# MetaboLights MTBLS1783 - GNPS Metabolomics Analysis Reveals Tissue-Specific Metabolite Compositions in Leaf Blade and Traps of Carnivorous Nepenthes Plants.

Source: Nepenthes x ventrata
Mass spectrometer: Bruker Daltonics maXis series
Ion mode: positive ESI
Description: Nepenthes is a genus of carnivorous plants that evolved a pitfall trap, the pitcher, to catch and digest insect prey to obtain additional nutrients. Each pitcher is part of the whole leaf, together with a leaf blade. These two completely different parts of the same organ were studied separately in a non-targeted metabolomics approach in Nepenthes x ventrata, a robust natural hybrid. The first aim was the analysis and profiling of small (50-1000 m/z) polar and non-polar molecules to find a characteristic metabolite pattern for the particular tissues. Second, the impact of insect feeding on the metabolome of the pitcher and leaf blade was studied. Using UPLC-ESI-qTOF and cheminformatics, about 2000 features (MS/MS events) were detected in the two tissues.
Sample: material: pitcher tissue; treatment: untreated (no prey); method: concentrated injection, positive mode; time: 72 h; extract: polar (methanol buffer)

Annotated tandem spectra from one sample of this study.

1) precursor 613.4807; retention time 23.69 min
strong (>30%): 613.4820 [C39H65O5+ (precursor)]
medium (5-30%): 81.0700 [C6H9+] 93.0692 [C7H9+] 95.0854 [C7H11+] 105.0696 [C8H9+] 107.0857 [C8H11+] 109.1011 [C8H13+] 119.0849 [C9H11+] 121.1014 [C9H13+] 123.1168 [C9H15+] 133.1012 [C10H13+] 135.1162 [C10H15+] 147.1175 [C11H15+] 159.1165 [C12H15+] 161.1321 [C12H17+] 173.1329 [C13H17+] 261.2209 [C18H29O+] 335.2580 [C21H35O3+]
Best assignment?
Ion formula C39H65O5+; adduct and structure open. Confidence 1.00.

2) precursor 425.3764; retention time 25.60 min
strong (>30%): 93.0706 [C7H9+] 95.0851 [C7H11+] 107.0845 [C8H11+] 109.1020 113.0981 121.1005 [C9H13+] 135.1162 [C10H15+] 137.1322 [C10H17+] 175.1482 [C13H19+] 177.1631 [C13H21+] 189.1634 [C14H21+] 191.1778 407.3658 [C30H47+] 425.3789 [C30H49O+ (precursor)]
medium (5-30%): 105.0712 147.1148 163.1482 [C12H19+] 231.2131
What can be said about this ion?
Ion formula C30H49O+; adduct and structure open. Confidence 1.00.
Structure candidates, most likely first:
7% Lupenone, C=C(C)C1CCC2(C)CCC3(C)C(CCC4C5(C)CCC(=O)C(C)(C)C5CCC43C)C12 as [M+H]+
3% CC1(C)CCC23CCC4(C)C(CCC5C6(C)C=CCC(C)(C)C6CCC54C)C2C1OC3 as [M+H]+
3% Betulin, C=C(C)C1CCC2(CO)CCC3(C)C(CCC4C5(C)CCC(O)C(C)(C)C5CCC43C)C12 as [M+H-H2O]+
87% not listed

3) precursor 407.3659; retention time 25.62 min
strong (>30%): 95.0858 [C7H11+] 105.0683 107.0863 [C8H11+] 109.1033 119.0850 [C9H11+] 407.3671 [C30H47+ (precursor)]
medium (5-30%): 79.0556 81.0702 [C6H9+] 93.0686 121.1001 [C9H13+] 135.1168 [C10H15+] 137.1313 [C10H17+] 147.1168 [C11H15+] 175.1483 [C13H19+] 177.1620 189.1633 [C14H21+] 213.1625 [C16H21+] 283.2427 [C21H31+]
What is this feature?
Ion formula C30H47+; adduct and structure open. Confidence 0.93.

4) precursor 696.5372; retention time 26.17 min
strong (>30%): 262.2521 [C18H32N+]
medium (5-30%): 57.0713 93.0689 [C7H9+] 95.0822 97.1028 107.0852 [C8H11+] 119.0865 121.1030 136.1126 [C9H14N+] 177.0910 [C11H13O2+] 250.2504 251.2532 263.2567 280.2604 516.4755 [C34H62NO2+] 517.4762 [C38H61+] 519.5067 696.5425 [C40H74NO8+ (precursor)]
Identity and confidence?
C40H74NO8+; most likely C40H73NO8 as [M+H]+. No structure assigned. Likely class: Sphingolipids. Confidence 0.98.

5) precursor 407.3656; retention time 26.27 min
strong (>30%): 81.0698 [C6H9+] 91.0541 [C7H7+] 95.0853 [C7H11+] 105.0693 [C8H9+] 107.0861 [C8H11+] 109.1004 [C8H13+] 119.0858 [C9H11+] 121.1002 [C9H13+] 137.1317 [C10H17+] 177.1644 [C13H21+] 189.1641 [C14H21+] 203.1791 [C15H23+] 407.3707 [C30H47+ (precursor)]
medium (5-30%): 69.0687 93.0696 [C7H9+] 133.1006 [C10H13+] 149.1336 283.2421 [C21H31+]
What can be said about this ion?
Ion formula C30H47+; adduct and structure open. Confidence 0.97.

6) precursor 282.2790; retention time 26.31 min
strong (>30%): 45.0330 [C2H5O+] 55.0551 [C4H7+] 57.0694 [C4H9+] 69.0696 [C5H9+] 83.0862 [C6H11+] 191.1821 282.2778 [C18H36NO+ (precursor)]
medium (5-30%): 46.0657 [C2H8N+] 63.9292 87.0464 95.0852 [C7H11+] 97.1011 [C7H13+] 121.1004 [C9H13+] 123.1189 135.1141 154.0442 196.2238 265.1324
Best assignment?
Ion formula C18H36NO+; adduct and structure open. Confidence 0.99.

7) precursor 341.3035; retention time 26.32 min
strong (>30%): 57.0703 [C4H9+] 71.0847 [C5H11+] 341.3048 [C21H41O3+ (precursor)]
medium (5-30%): 55.0540 [C4H7+] 57.0331 [C3H5O+] 67.0567 81.0698 [C6H9+] 83.0861 [C6H11+] 85.1010 [C6H13+] 95.0851 [C7H11+] 97.0968 109.1016 [C8H13+] 111.1152 267.2625 285.2811
weak (<5%): 69.0698 [C5H9+] 104.0799 135.0794 [C9H11O+]
Identity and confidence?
Ion formula C21H41O3+; adduct and structure open. Confidence 1.00.

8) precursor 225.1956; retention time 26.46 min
strong (>30%): 95.0594 [C5H7N2+] 207.1860 [C13H23N2+]
medium (5-30%): 67.9354 81.0427 85.0295 93.0705 [C7H9+] 96.0652 96.0806 [C6H10N+] 98.0726 100.1125 [C6H14N+] 106.0494 116.9581 121.0741 124.9463 125.9497 138.9706 177.9529 225.1967 [C13H25N2O+ (precursor)]
What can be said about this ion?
C13H25N2O+; most likely C13H24N2O as [M+H]+. No structure assigned. Confidence 0.90.

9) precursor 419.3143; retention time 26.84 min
strong (>30%): 57.0700 [C4H9+] 71.0856 [C5H11+] 85.1008 [C6H13+] 149.0229 [C8H5O3+]
medium (5-30%): 127.1481 [C9H19+] 150.0267 167.0331 [C8H7O4+]
weak (<5%): 72.0879 86.1028
Identity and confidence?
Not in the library, but it fragments like a known compound (CC(CC(=O)OCC=CCO)C1CCC2C3CCC4CC(O)CCC4(C)C3CCC12C) offset by -14.0157 = -CH2. Likely C26H42O4, observed as [M+H]+. Probably one CH2 fewer (demethylated form or lower homolog); the site is not known. Treat the relationship as a lead only.

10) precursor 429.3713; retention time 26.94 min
strong (>30%): 165.0911 [C10H13O2+] 429.3729 [C29H49O2+ (precursor)]
medium (5-30%): 57.0704 [C4H9+] 81.0694 [C6H9+] 85.1028 107.0863 [C8H11+] 121.0666 135.0803 [C9H11O+] 137.0952 [C9H13O+] 149.0965 [C10H13O+] 151.0736 163.1103 166.0929 167.0719 169.0233 173.1342 177.0911 [C11H13O2+] 205.1224 [C13H17O2+]
Which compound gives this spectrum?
Ion formula C29H49O2+; adduct and structure open. Confidence 0.98.
Structure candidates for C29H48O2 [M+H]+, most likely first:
26% Cc1c(C)c2c(c(C)c1O)CCC(C)(C=CCC(C)CCCC(C)CCCC(C)C)O2
74% not listed
